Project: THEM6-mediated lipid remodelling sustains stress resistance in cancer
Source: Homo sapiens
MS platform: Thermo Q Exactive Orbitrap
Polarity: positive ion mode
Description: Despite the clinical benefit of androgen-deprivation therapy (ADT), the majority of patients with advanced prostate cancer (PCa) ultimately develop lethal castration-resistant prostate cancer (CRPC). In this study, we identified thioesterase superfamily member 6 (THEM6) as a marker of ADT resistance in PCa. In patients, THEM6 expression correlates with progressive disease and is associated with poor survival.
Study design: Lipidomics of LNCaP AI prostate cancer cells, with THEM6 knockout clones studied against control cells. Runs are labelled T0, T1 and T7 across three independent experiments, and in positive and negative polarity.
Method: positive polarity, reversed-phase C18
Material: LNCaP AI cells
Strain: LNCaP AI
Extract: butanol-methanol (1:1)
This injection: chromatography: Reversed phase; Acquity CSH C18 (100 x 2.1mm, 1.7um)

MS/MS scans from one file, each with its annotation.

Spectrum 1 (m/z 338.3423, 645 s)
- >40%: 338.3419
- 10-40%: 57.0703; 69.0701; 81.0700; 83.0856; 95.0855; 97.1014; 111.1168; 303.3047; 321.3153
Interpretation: C22H43NO, seen as [M+H]+: FA 22:1 amide. Compound class: fatty acid amide.
Peak assignments: m/z 57.0703 C4H9+ | m/z 69.0701 C5H9+ | m/z 81.0700 C6H9+ | m/z 83.0856 C6H11+ | m/z 95.0855 C7H11+ | m/z 97.1014 C7H13+ | m/z 111.1168 C8H15+ | m/z 303.3047 C22H39+ (loss of H2O + NH3) | m/z 321.3153 C22H41O+ (loss of NH3) | m/z 338.3419 precursor

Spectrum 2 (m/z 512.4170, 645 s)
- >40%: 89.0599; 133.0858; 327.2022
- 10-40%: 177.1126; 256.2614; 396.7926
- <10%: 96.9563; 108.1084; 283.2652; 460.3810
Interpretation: Likely formula C26H54O8 ([M+NH4]+, ion C26H58NO8+). Class: Organooxygen compounds.
Peak assignments: m/z 89.0599 C4H9O2+ | m/z 133.0858 C6H13O3+ | m/z 177.1126 C8H17O4+ | m/z 327.2022 C14H31O8+ (loss of C12H27N)
Ranked candidates for C26H54O8 [M+NH4]+: 0.30 Dodecylheptaglycol, CCCCCCCCCCCCOCCOCCOCCOCCOCCOCCOCCO | 0.05 CCCCCCCCCCC(C)OCCOCCOCCOCCOCCOCCOCCO (in silico) | 0.65 none of these

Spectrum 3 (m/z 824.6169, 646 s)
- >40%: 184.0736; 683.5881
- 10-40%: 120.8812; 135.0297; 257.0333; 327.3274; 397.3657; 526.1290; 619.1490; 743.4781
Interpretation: Ion formula C47H87NO8P+; adduct and structure open. Class: Glycerophospholipids.
Peak assignments: m/z 135.0297 C4H7O5+ | m/z 184.0736 C5H15NO4P+ | m/z 327.3274 C21H43O2+

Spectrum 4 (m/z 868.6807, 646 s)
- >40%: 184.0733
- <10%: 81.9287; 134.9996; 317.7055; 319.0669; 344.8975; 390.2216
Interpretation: phosphatidylcholine; PC 42:3; C50H94NO8P; [M+H]+.
Peak assignments: m/z 184.0733 C5H15NO4P+

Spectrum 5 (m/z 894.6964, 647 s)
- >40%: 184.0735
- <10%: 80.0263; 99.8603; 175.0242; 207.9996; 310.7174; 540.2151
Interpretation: Level 3: PC 44:4 | C52H96NO8P | [M+H]+.
Peak assignments: m/z 184.0735 C5H15NO4P+

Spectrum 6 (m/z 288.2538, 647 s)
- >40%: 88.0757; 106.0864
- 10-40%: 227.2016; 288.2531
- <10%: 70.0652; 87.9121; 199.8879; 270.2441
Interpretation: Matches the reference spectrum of Lauryl diethanolamide. Formula C16H33NO3, ion [M+H]+, structure CCCCCCCCCCCC(=O)N(CCO)CCO. The spectrum does not place double bonds or branches. Compound class: Fatty Acyls.
Peak assignments: m/z 70.0652 C4H8N+ | m/z 88.0757 C4H10NO+ | m/z 106.0864 C4H12NO2+ (loss of C12H22O) | m/z 227.2016 C14H27O2+ (loss of C2H7NO) | m/z 270.2441 C16H32NO2+ (loss of H2O) | m/z 288.2531 precursor

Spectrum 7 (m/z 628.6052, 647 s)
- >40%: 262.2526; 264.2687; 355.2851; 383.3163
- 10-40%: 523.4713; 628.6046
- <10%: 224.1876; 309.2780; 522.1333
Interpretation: Level 3: Cer 42:3;O2 | C42H79NO3 | [M+H-H2O]+.
Peak assignments: m/z 262.2526 C18H32N+ | m/z 264.2687 C18H34N+ | m/z 309.2780 C20H37O2+ | m/z 628.6046 precursor

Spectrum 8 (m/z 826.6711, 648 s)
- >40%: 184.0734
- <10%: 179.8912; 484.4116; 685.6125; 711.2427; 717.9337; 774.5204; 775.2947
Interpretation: [M+H]+ of PC O-40:3, C48H92NO7P (rule-based lipid annotation).
Peak assignments: m/z 184.0734 C5H15NO4P+ | m/z 685.6125 C45H81O4+ (loss of C3H12NO3P)

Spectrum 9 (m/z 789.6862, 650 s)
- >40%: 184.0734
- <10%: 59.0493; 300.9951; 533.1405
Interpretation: Likely formula C45H93N2O6P ([M+H]+, ion C45H94N2O6P+).
Peak assignments: m/z 184.0734 C5H15NO4P+

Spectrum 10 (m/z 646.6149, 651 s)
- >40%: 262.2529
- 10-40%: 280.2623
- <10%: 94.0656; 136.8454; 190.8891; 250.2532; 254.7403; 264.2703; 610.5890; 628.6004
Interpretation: Likely formula C42H79NO3 ([M+H]+, ion C42H80NO3+). Class: Fatty Acyls.
Peak assignments: m/z 250.2532 C17H32N+ | m/z 262.2529 C18H32N+ | m/z 628.6004 C42H78NO2+ (loss of H2O)

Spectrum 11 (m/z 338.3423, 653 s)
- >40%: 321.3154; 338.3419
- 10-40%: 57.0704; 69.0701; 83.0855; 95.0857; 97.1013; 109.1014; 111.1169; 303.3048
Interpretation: FA 22:1 amide, C22H43NO, [M+H]+ (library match).
Peak assignments: m/z 57.0704 C4H9+ | m/z 69.0701 C5H9+ | m/z 83.0855 C6H11+ | m/z 95.0857 C7H11+ | m/z 97.1013 C7H13+ | m/z 109.1014 C8H13+ | m/z 111.1169 C8H15+ | m/z 303.3048 C22H39+ (loss of H2O + NH3) | m/z 321.3154 C22H41O+ (loss of NH3) | m/z 338.3419 precursor

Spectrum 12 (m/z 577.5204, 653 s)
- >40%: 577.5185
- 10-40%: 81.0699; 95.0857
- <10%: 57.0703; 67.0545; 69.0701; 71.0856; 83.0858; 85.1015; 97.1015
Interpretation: Ion formula C37H69O4+; adduct and structure open.
Peak assignments: m/z 57.0703 C4H9+ | m/z 67.0545 C5H7+ | m/z 69.0701 C5H9+ | m/z 71.0856 C5H11+ | m/z 81.0699 C6H9+ | m/z 83.0858 C6H11+ | m/z 85.1015 C6H13+ | m/z 95.0857 C7H11+ | m/z 97.1015 C7H13+ | m/z 577.5185 precursor

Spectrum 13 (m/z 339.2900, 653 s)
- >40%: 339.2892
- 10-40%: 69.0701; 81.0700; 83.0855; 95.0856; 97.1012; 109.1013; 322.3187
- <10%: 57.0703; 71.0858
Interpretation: Ion formula C21H39O3+; adduct and structure open.
Peak assignments: m/z 57.0703 C4H9+ | m/z 69.0701 C5H9+ | m/z 71.0858 C5H11+ | m/z 81.0700 C6H9+ | m/z 83.0855 C6H11+ | m/z 95.0856 C7H11+ | m/z 97.1012 C7H13+ | m/z 109.1013 C8H13+ | m/z 339.2892 precursor

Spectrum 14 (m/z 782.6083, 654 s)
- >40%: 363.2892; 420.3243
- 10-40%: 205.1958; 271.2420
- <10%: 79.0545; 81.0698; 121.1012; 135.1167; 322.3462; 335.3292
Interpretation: Ion formula C45H85NO7P+; adduct and structure open. Class: Glycerophospholipids.
Peak assignments: m/z 79.0545 C6H7+ | m/z 81.0698 C6H9+ | m/z 121.1012 C9H13+ | m/z 135.1167 C10H15+ | m/z 205.1958 C15H25+ | m/z 271.2420 C20H31+ | m/z 322.3462 C22H44N+ | m/z 363.2892 C23H39O3+ | m/z 420.3243 C22H47NO4P+

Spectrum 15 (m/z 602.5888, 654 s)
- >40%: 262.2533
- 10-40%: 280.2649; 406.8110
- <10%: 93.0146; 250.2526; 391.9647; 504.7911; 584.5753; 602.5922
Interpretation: Ion formula C40H76NO2+; adduct and structure open.
Peak assignments: m/z 262.2533 C18H32N+ | m/z 280.2649 C18H34NO+ | m/z 602.5922 precursor

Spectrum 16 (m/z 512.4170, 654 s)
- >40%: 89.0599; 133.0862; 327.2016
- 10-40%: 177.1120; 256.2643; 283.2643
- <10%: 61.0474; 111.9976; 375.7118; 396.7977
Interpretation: Likely formula C26H54O8 ([M+NH4]+, ion C26H58NO8+). Class: Organooxygen compounds.
Peak assignments: m/z 89.0599 C4H9O2+ | m/z 133.0862 C6H13O3+ | m/z 177.1120 C8H17O4+ | m/z 256.2643 C16H34NO+ | m/z 327.2016 C14H31O8+ (loss of C12H27N)
Ranked candidates for C26H54O8 [M+NH4]+: 0.30 Dodecylheptaglycol, CCCCCCCCCCCCOCCOCCOCCOCCOCCOCCOCCO | 0.05 CCCCCCCCCCC(C)OCCOCCOCCOCCOCCOCCOCCO (in silico) | 0.65 none of these

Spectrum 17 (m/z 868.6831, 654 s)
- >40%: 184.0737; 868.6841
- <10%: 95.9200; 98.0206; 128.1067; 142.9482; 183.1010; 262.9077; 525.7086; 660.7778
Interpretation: Fragments are those of a phosphatidylcholine. Mass fits PC 42:3, C50H94NO8P, as [M+H]+.
Peak assignments: m/z 128.1067 C7H14NO+ | m/z 183.1010 C10H15O3+ | m/z 184.0737 C5H15NO4P+ | m/z 868.6841 precursor

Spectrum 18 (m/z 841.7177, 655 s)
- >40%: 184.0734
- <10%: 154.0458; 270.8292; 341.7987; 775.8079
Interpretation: Fragments are those of a sphingomyelin. Mass fits SM 44:2;O2, C49H97N2O6P, as [M+H]+. Only the total of carbons and double bonds is known.
Peak assignments: m/z 184.0734 C5H15NO4P+

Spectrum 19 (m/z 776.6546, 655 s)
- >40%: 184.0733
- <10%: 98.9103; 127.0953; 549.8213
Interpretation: Likely formula C44H90NO7P ([M+H]+, ion C44H91NO7P+). Class: Glycerophospholipids.
Peak assignments: m/z 184.0733 C5H15NO4P+

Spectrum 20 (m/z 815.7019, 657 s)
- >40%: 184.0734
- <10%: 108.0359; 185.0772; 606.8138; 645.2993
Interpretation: Fragments are those of a sphingomyelin. Mass fits SM 42:1;O2, C47H95N2O6P, as [M+H]+.
Peak assignments: m/z 184.0734 C5H15NO4P+

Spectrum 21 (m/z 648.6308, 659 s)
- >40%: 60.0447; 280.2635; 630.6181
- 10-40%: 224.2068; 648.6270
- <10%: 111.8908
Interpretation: Ion formula C42H82NO3+; adduct and structure open. Class: Sphingolipids.
Peak assignments: m/z 60.0447 C2H6NO+ | m/z 280.2635 C18H34NO+ | m/z 630.6181 C42H80NO2+ (loss of H2O) | m/z 648.6270 precursor

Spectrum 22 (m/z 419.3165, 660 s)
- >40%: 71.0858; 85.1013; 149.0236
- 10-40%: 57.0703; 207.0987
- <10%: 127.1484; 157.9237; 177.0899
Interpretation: Formula C26H42O4 ([M+H]+), rings plus double bonds: 6. No structure assigned.
Peak assignments: m/z 57.0703 C4H9+ | m/z 71.0858 C5H11+ | m/z 85.1013 C6H13+ | m/z 149.0236 C8H5O3+

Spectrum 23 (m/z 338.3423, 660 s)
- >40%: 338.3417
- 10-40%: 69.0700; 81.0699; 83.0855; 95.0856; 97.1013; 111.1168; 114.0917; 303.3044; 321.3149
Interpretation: FA 22:1 amide, C22H43NO, [M+H]+ (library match). Double-bond position and branching are not determined. Compound class: fatty acid amide.
Peak assignments: m/z 69.0700 C5H9+ | m/z 81.0699 C6H9+ | m/z 83.0855 C6H11+ | m/z 95.0856 C7H11+ | m/z 97.1013 C7H13+ | m/z 111.1168 C8H15+ | m/z 114.0917 C6H12NO+ | m/z 303.3044 C22H39+ (loss of H2O + NH3) | m/z 321.3149 C22H41O+ (loss of NH3) | m/z 338.3417 precursor

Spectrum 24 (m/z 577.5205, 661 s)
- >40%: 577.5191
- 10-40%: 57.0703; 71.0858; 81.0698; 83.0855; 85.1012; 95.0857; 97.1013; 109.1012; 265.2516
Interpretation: Ion formula C37H69O4+; adduct and structure open.
Peak assignments: m/z 57.0703 C4H9+ | m/z 71.0858 C5H11+ | m/z 81.0698 C6H9+ | m/z 83.0855 C6H11+ | m/z 85.1012 C6H13+ | m/z 95.0857 C7H11+ | m/z 97.1013 C7H13+ | m/z 109.1012 C8H13+ | m/z 265.2516 C18H33O+ | m/z 577.5191 precursor

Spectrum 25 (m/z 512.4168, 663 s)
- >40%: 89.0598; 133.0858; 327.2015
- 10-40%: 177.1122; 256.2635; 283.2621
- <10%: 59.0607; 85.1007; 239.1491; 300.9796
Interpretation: Ion formula C26H58NO8+; adduct and structure open. Class: Organooxygen compounds.
Peak assignments: m/z 85.1007 C6H13+ | m/z 89.0598 C4H9O2+ | m/z 133.0858 C6H13O3+ | m/z 177.1122 C8H17O4+ | m/z 239.1491 C10H23O6+ | m/z 256.2635 C16H34NO+ | m/z 327.2015 C14H31O8+ (loss of C12H27N)

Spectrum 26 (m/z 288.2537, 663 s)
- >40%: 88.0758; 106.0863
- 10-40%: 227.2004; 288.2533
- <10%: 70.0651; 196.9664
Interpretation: Lauryl diethanolamide, CCCCCCCCCCCC(=O)N(CCO)CCO or a close isomer (C16H33NO3, [M+H]+). Class: Fatty Acyls.
Peak assignments: m/z 88.0758 C4H10NO+ | m/z 106.0863 C4H12NO2+ (loss of C12H22O) | m/z 227.2004 C14H27O2+ (loss of C2H7NO) | m/z 288.2533 precursor
Ranked candidates for C16H33NO3 [M+H]+: 0.16 Lauryl diethanolamide, CCCCCCCCCCCC(=O)N(CCO)CCO | 0.84 none of these

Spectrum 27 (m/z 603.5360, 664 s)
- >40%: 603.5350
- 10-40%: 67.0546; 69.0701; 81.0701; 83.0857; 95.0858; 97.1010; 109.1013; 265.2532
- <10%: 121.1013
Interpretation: Ion formula C39H71O4+; adduct and structure open. Class: Glycerolipids.
Peak assignments: m/z 67.0546 C5H7+ | m/z 69.0701 C5H9+ | m/z 81.0701 C6H9+ | m/z 83.0857 C6H11+ | m/z 95.0858 C7H11+ | m/z 97.1010 C7H13+ | m/z 109.1013 C8H13+ | m/z 121.1013 C9H13+ | m/z 265.2532 C18H33O+ | m/z 603.5350 precursor

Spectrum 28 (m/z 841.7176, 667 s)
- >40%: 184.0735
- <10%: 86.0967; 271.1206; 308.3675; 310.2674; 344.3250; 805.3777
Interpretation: Level 3: SM 44:2;O2 | C49H97N2O6P | [M+H]+.
Peak assignments: m/z 184.0735 C5H15NO4P+

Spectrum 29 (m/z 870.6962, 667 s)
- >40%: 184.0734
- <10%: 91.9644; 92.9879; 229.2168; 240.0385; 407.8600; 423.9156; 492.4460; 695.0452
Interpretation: [M+H]+ of PC 42:2, C50H96NO8P (rule-based lipid annotation).
Peak assignments: m/z 184.0734 C5H15NO4P+

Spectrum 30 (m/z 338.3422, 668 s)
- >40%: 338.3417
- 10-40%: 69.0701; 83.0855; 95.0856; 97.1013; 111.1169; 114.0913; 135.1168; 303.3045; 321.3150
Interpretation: FA 22:1 amide, C22H43NO, [M+H]+ (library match).
Peak assignments: m/z 69.0701 C5H9+ | m/z 83.0855 C6H11+ | m/z 95.0856 C7H11+ | m/z 97.1013 C7H13+ | m/z 111.1169 C8H15+ | m/z 114.0913 C6H12NO+ | m/z 135.1168 C10H15+ | m/z 303.3045 C22H39+ (loss of H2O + NH3) | m/z 321.3150 C22H41O+ (loss of NH3) | m/z 338.3417 precursor
